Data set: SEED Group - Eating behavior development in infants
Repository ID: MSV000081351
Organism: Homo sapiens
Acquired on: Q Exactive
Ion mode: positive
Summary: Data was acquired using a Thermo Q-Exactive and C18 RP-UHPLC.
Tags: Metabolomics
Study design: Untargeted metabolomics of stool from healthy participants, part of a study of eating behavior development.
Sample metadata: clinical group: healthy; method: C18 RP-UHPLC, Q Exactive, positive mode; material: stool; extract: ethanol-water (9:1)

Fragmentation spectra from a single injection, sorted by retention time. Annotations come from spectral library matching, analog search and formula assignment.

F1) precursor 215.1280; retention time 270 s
55.0547 2
57.0340 1
67.0546 17 C5H7+ (loss of C6H12O4)
69.0703 2
71.0494 2
81.0700 4 C6H9+ (loss of C5H10O4)
83.0856 1
84.9596 2
93.0699 4 C7H9+ (loss of C4H10O4)
95.0855 100 C7H11+ (loss of C4H8O4)
96.0887 5
97.1011 1
109.1014 2
113.0961 6 C7H13O+ (loss of C4H6O3)
155.1065 1
170.1903 14
176.9384 2
198.0009 2
Annotation: Ion C11H19O4+, likely [M+H]+ of C11H18O4; structure open.

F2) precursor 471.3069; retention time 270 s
81.0700 20 C6H9+
84.0445 12
85.0649 9 C5H9O+
89.0597 29
95.0854 9 C7H11+
107.0853 8 C8H11+
123.1168 33 C9H15+
133.0859 13
145.0498 9 C6H9O4+
162.0761 15
184.1694 8
202.1073 43
324.2169 22
331.1857 12
371.2179 53 C21H32NaO4+ (loss of C6H12O)
381.2782 12
382.2820 7
471.3067 100 precursor
Annotation: Composition C27H44NaO5+; not identified further. This ion alone may not settle the call.

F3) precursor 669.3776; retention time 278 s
81.0700 21 C6H9+
87.0440 19 C4H7O2+
89.0597 61
93.0700 14 C7H9+
95.0856 14 C7H11+
104.0528 55 C4H10NS+
130.0498 16 C5H8NO3+
133.0318 36 C5H9O2S+
133.0858 21
150.0584 100 C5H12NO2S+
168.0654 17 C8H10NO3+
209.1322 16
216.0687 30 C9H14NO3S+
261.0901 33
279.1004 70
319.2417 36
337.2520 73
615.3450 23 C34H51N2O6S+ (loss of 3 H2O)
Annotation: Ion C34H57N2O9S+, likely [M+H]+ of C34H56N2O9S; structure open. Class: Steroids and steroid derivatives.
Ranked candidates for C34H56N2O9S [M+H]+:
- CSCCC(NC(=O)CCC(NC(=O)CCC(C)C1CCC2C3C(O)CC4CC(O)CCC4(C)C3CC(O)C12C)C(=O)O)C(=O)O (in silico) 0.20
- other 0.80

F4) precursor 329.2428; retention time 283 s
70.0654 53 C4H8N+
79.0544 10 C6H7+
81.0701 11 C6H9+
85.0285 9 C4H5O2+
93.0699 19 C7H9+
95.0855 8 C7H11+
107.0855 23 C8H11+
112.0757 100 C6H10NO+
115.0866 10 C5H11N2O+
121.1010 10 C9H13+
129.1021 13 C6H13N2O+
149.1325 35 C11H17+ (loss of C6H16N2O4)
174.1851 10 C10H24NO+ (loss of C7H9NO3)
175.1077 59 C7H15N2O3+ (loss of C10H18O)
216.1958 8 C12H26NO2+ (loss of C5H7NO2)
226.2166 12 C14H28NO+ (loss of C3H5NO3)
271.1214 40
289.1318 16
Annotation: Ion C17H33N2O4+, likely [M+H]+ of C17H32N2O4; structure open. Class: Carboxylic acids and derivatives.
Ranked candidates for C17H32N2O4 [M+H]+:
- CCCCCCCCCC(=O)NC(CCCNC(C)=O)C(=O)O (in silico) 0.05
- CCCCCCCCCC(=O)NCCCC(NC(C)=O)C(=O)O (in silico) 0.05
- other 0.90

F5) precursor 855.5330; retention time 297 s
67.0545 16 C5H7+
79.0545 30 C6H7+
81.0336 54 C5H5O+
81.0701 16 C6H9+
83.0493 34 C5H7O+
91.0542 22 C7H7+
93.0699 20 C7H9+
95.0491 21 C6H7O+
95.0855 14 C7H11+
97.0648 14 C6H9O+
105.0698 24 C8H9+
107.0489 11 C7H7O+
117.0701 13 C9H9+
119.0854 18 C9H11+
123.0803 12 C8H11O+
131.0854 20 C10H11+
447.2451 100 C31H36K+
465.2525 79
Annotation: Composition C48H80KO10+; not identified further. This ion alone may not settle the call.

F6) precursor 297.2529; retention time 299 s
70.0654 17 C4H8N+
81.0700 8 C6H9+
88.0757 16 C4H10NO+
93.0699 6 C7H9+
95.0854 10 C7H11+
107.0855 6 C8H11+ (loss of C9H22N2O2)
119.0855 5 C9H11+ (loss of C8H22N2O2)
133.0647 7 C9H9O+ (loss of C8H24N2O)
159.1168 5 C12H15+ (loss of C5H18N2O2)
177.1271 13
210.1852 93 C13H24NO+ (loss of C4H9NO)
211.1881 5
232.9281 19
250.9382 12
262.2160 23 C17H28NO+ (loss of H2O + NH3)
279.2426 28 C17H31N2O+ (loss of H2O)
280.2259 51 C17H30NO2+ (loss of NH3)
297.2530 100 precursor
Annotation: Composition C17H33N2O2+; not identified further.

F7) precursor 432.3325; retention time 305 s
60.0812 14 C3H10N+
67.0546 8 C5H7+
69.0701 8 C5H9+
81.0700 14 C6H9+
85.0285 100 C4H5O2+
89.0598 43
93.0700 5 C7H9+
95.0855 21 C7H11+
97.1013 6 C7H13+
109.1013 14 C8H13+
123.1170 6 C9H15+
133.0858 27
144.1016 7 C7H14NO2+
145.0495 15 C6H9O4+
177.1120 8
240.2328 10 C15H30NO+ (loss of C8H16O5)
413.3083 7
432.3323 89 precursor
Annotation: [M+H]+ of CAR 16:0;O2, C23H45NO6 (rule-based lipid annotation). The places of the oxygens and of any double bond are not determined.

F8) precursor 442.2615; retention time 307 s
67.0546 72 C5H7+
79.0544 40 C6H7+
81.0700 100 C6H9+
88.0393 51 C3H6NO2+
91.0542 61 C7H7+
93.0699 69 C7H9+
95.0855 81 C7H11+
105.0699 72 C8H9+
107.0855 38 C8H11+
109.1011 36 C8H13+
119.0856 61 C9H11+
131.0856 46 C10H11+
133.1012 35
145.1013 52 C11H13+
183.1168 36 C14H15+
260.0947 38 C11H18NO4S+ (loss of C12H22O)
303.2312 59 C20H31O2+ (loss of C3H9NO3S)
424.2516 53 C23H38NO4S+ (loss of H2O)
Annotation: Ion C23H40NO5S+, likely [M+H]+ of C23H39NO5S; structure open.

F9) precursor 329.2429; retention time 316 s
57.0703 7 C4H9+
71.0858 6 C5H11+
81.0699 5 C6H9+
83.0605 15 C4H7N2+
84.0444 22 C4H6NO+
85.0285 31
85.1013 4 C6H13+
95.0855 7 C7H11+
101.0709 8 C4H9N2O+
102.0548 3 C4H8NO2+
107.0856 3 C8H11+
109.1012 5 C8H13+
129.0658 42 C5H9N2O2+
130.0499 100 C5H8NO3+ (loss of C12H25NO)
147.0764 33 C5H11N2O3+ (loss of C12H22O)
183.1743 5 C12H23O+ (loss of C5H10N2O3)
200.2007 9 C12H26NO+ (loss of C5H7NO3)
271.1903 3
Annotation: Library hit: CCCCCCCCCCCC(=O)NC(CCC(N)=O)C(=O)O; C17H32N2O4; [M+H]+. Chain isomers are possible.

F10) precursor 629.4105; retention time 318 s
57.0703 5 C4H9+
67.0546 3
81.0700 7 C6H9+
87.0441 5 C4H7O2+
89.0233 3
89.0597 27 C4H9O2+
95.0492 3
95.0855 7 C7H11+
109.1011 3
133.0858 14
157.1222 5 C9H17O2+
161.1327 3
171.1380 100 C10H19O2+
172.1412 5
177.1117 3
241.1797 15 C14H25O3+
399.3264 8
400.3288 6
Annotation: Ion C30H61O13+, likely [M+H]+ of C30H60O13; structure open. Class: Fatty Acyls.
Ranked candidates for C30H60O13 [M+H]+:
- CCCCCCCC(=O)OCCOCCOCCOCCOCCOCCOCCOCCOCCOCCOCCO 0.44
- CCCCC(CC)C(=O)OCCOCCOCCOCCOCCOCCOCCOCCOCCOCCOCCO 0.12
- other 0.44

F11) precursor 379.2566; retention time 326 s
71.0495 1
81.0699 1
93.0699 1
95.0856 1
109.1014 1
121.1013 1
151.0843 16 C6H12N2NaO+
152.0683 20 C6H11NNaO2+
153.0716 1
180.0635 2 C7H11NNaO3+ (loss of C12H25NO)
197.0897 27 C7H14N2NaO3+ (loss of C12H22O)
198.0934 1
286.2741 1
361.2471 1 C19H34N2NaO3+ (loss of H2O)
379.2570 100 precursor
Annotation: Ion C19H36N2NaO4+, likely [M+Na]+ of C19H36N2O4; structure open. Class: Carboxylic acids and derivatives.
Ranked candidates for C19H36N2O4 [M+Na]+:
- CCCCCCCCCCCC(=O)NC(CCCNC(C)=O)C(=O)O (in silico) 0.13
- 2-(dodecanoylamino)-5-(ethylamino)-5-oxopentanoic acid, CCCCCCCCCCCC(=O)NC(CCC(=O)NCC)C(=O)O 0.04
- other 0.83

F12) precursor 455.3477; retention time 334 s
70.0655 51 C4H8N+
81.0700 3
95.0858 3
112.0758 100 C6H10NO+
113.0787 3
115.0867 9 C5H11N2O+
116.0707 4
129.1024 14 C6H13N2O+
157.0973 4 C7H13N2O2+
175.1079 79 C7H15N2O3+
282.2795 3
377.3154 4 C23H41N2O2+ (loss of C2H6O3)
387.1514 3
391.1443 4
405.1618 5
409.1563 6
419.3286 5 C25H43N2O3+ (loss of 2 H2O)
437.3379 8 C25H45N2O4+ (loss of H2O)
Annotation: Ion C25H47N2O5+, likely [M+H]+ of C25H46N2O5; structure open. Class: Carboxylic acids and derivatives.

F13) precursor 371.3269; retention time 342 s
57.0703 2
71.0858 2
81.0700 2
85.0285 3
85.1012 1
89.0597 11
93.0699 1
95.0856 3
98.9753 1
109.1012 2
116.9857 1
123.1170 1
133.0860 5
177.1122 1
211.2056 1
268.2632 100 C17H34NO+ (loss of C4H9NO2)
269.2666 9
Annotation: Composition C21H43N2O3+; not identified further.

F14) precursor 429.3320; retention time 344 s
69.0702 3
81.0700 4 C6H9+
83.0605 13 C4H7N2+
83.0856 3
84.0445 23 C4H6NO+
95.0855 4 C7H11+
97.1012 3
101.0710 9 C4H9N2O+
102.0549 5 C4H8NO2+
121.1013 4
129.0659 53 C5H9N2O2+
130.0499 100 C5H8NO3+
135.1168 4
147.0764 39 C5H11N2O3+
265.2524 7 C18H33O+ (loss of C5H12N2O4)
282.2789 4 C18H36NO+ (loss of C5H9NO4)
394.2953 4
411.3218 8 C23H43N2O4+ (loss of H2O)
Annotation: Ion C23H45N2O5+, likely [M+H]+ of C23H44N2O5; structure open. Class: Carboxylic acids and derivatives.

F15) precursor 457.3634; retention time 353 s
70.0654 47 C4H8N+
98.0601 1
112.0757 100 C6H10NO+
113.0790 3
115.0866 8 C5H11N2O+
116.0706 3
129.1022 13 C6H13N2O+
157.0973 4
175.1078 77 C7H15N2O3+
176.1116 2
361.3223 1
379.3321 5 C23H43N2O2+ (loss of C2H6O3)
421.3427 6 C25H45N2O3+ (loss of 2 H2O)
439.3534 11 C25H47N2O4+ (loss of H2O)
440.3563 1
Annotation: Ion C25H49N2O5+, likely [M+H]+ of C25H48N2O5; structure open. This ion alone may not settle the call.

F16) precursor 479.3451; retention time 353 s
81.0702 1 C6H9+
83.0493 1 C5H7O+
89.0600 1
109.1015 1
151.0843 19 C6H12N2NaO+
152.0683 18 C6H11NNaO2+
180.0633 2 C7H11NNaO3+
197.0898 25 C7H14N2NaO3+
199.1692 1 C12H23O2+
323.2561 1
415.1731 3
419.2373 1
433.1843 12
434.1870 2
438.1898 2
456.2013 3
461.3353 3 C25H46N2NaO4+ (loss of H2O)
479.3458 100 precursor
Annotation: Ion C25H48N2NaO5+, likely [M+Na]+ of C25H48N2O5; structure open.

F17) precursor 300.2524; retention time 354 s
69.0702 8 C5H9+
70.0654 5 C4H8N+
83.0856 7 C6H11+
95.0855 6 C7H11+
97.1012 8 C7H13+
98.0601 8 C5H8NO+
99.0440 5 C5H7O2+
100.0757 5 C5H10NO+
116.0706 46 C5H10NO2+ (loss of C12H24O)
117.0547 9 C5H9O3+ (loss of C12H25N)
118.0862 5 C5H12NO2+ (loss of C12H22O)
184.2060 36 C12H26N+ (loss of C5H8O3)
195.1380 12
240.2322 39 C15H30NO+ (loss of C2H4O2)
281.2665 7
282.2425 10 C17H32NO2+ (loss of H2O)
283.1919 7
300.2527 100 precursor
Annotation: Ion formula probably C17H34NO3+.

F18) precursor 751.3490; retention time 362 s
67.0546 30 C5H7+
79.0544 32 C6H7+
81.0700 32 C6H9+
87.0441 38 C4H7O2+
89.0598 100 C4H9O2+
91.0543 36 C7H7+
93.0700 36 C7H9+
95.0855 34 C7H11+
105.0699 41 C8H9+
117.0698 38 C9H9+
119.0857 40 C9H11+
129.0699 29 C10H9+
131.0855 37 C10H11+
133.0860 58
145.1013 33 C11H13+
157.1013 32 C12H13+
401.1670 40 C15H29O12+
402.1705 39 C25H24NO4+
Annotation: Best formula C33H51NO17 as [M+NH4]+; not identified further.

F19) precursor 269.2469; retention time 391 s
55.0547 39 C4H7+
57.0703 100 C4H9+
69.0702 99 C5H9+
71.0858 86 C5H11+ (loss of C12H22O2)
81.0700 73 C6H9+ (loss of C11H24O2)
83.0856 91 C6H11+ (loss of C11H22O2)
85.1012 51 C6H13+ (loss of C11H20O2)
93.0699 44 C7H9+ (loss of C10H24O2)
95.0855 76 C7H11+ (loss of C10H22O2)
97.0648 43 C6H9O+ (loss of C11H24O)
97.1012 84 C7H13+ (loss of C10H20O2)
107.0855 49 C8H11+ (loss of C9H22O2)
109.1012 48 C8H13+ (loss of C9H20O2)
121.1012 62 C9H13+ (loss of C8H20O2)
135.1168 73 C10H15+ (loss of C7H18O2)
149.1325 63
163.1481 41
233.2264 67 C17H29+ (loss of 2 H2O)
Annotation: Composition C17H33O2+; not identified further.
Ranked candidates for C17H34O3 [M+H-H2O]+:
- methyl 7-hydroxyhexadecanoate, CCCCCCCCCC(O)CCCCCC(=O)OC 0.07
- methyl 10-hydroxyhexadecanoate, CCCCCCC(O)CCCCCCCCC(=O)OC 0.07
- methyl 8-hydroxyhexadecanoate, CCCCCCCCC(O)CCCCCCC(=O)OC 0.06
- methyl 6-hydroxyhexadecanoate, CCCCCCCCCCC(O)CCCCC(=O)OC 0.05
- methyl 9-hydroxyhexadecanoate, CCCCCCCC(O)CCCCCCCC(=O)OC 0.03
- other 0.72

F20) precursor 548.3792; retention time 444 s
67.0545 25 C5H7+
81.0700 45 C6H9+
89.0598 27 C4H9O2+
93.0700 25 C7H9+
95.0855 56 C7H11+
107.0856 22 C8H11+
109.1012 36 C8H13+
121.1012 44 C9H13+
123.1168 21 C9H15+
133.1012 28
135.1169 42 C10H15+
147.1169 25 C11H15+
161.1325 25 C12H17+
217.1953 58 C16H25+
235.2057 100 C16H27O+
295.2263 38 C18H31O3+
355.2487 26 C20H35O5+ (loss of C8H19NO4)
415.2691 20 C22H39O7+ (loss of C6H15NO2)
Annotation: Ion C28H54NO9+, likely [M+NH4]+ of C28H50O9; structure open.

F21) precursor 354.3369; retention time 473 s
55.0548 34 C4H7+
57.0704 35 C4H9+
67.0546 51 C5H7+
69.0702 76 C5H9+
71.0858 23 C5H11+
81.0701 89 C6H9+
83.0857 89 C6H11+
95.0855 100 C7H11+
97.1012 80 C7H13+
109.1012 68 C8H13+
111.1169 37 C8H15+
121.1013 18 C9H13+
123.1167 36 C9H15+
135.1168 20 C10H15+
137.1326 20 C10H17+
147.1171 14 C11H15+
301.2873 16
319.2997 29 C22H39O+ (loss of H2O + NH3)
Annotation: Composition C22H44NO2+; not identified further.

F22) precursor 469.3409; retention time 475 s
67.0546 2
71.0857 1
81.0700 2
89.0598 7
95.0855 4
121.1012 2
123.1163 2
126.0912 2
130.0651 6 C9H8N+
132.0807 5 C9H10N+
133.0860 2
144.0802 1
146.0601 15 C9H8NO+
159.0919 40 C10H11N2+
188.0706 100 C11H10NO2+
189.0739 4
205.0973 41 C11H13N2O2+
423.3370 5 C28H43N2O+ (loss of CH2O2)
Annotation: Ion C29H45N2O3+, likely [M+H]+ of C29H44N2O3; structure open. Class: Carboxylic acids and derivatives.

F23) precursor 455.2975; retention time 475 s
60.0811 1
67.0546 1 C5H7+
81.0700 1 C6H9+
85.0285 11 C4H5O2+
121.1012 1 C9H13+
455.2977 100 precursor
Annotation: Composition C23H44NaO7+; not identified further. This ion alone may not settle the call.
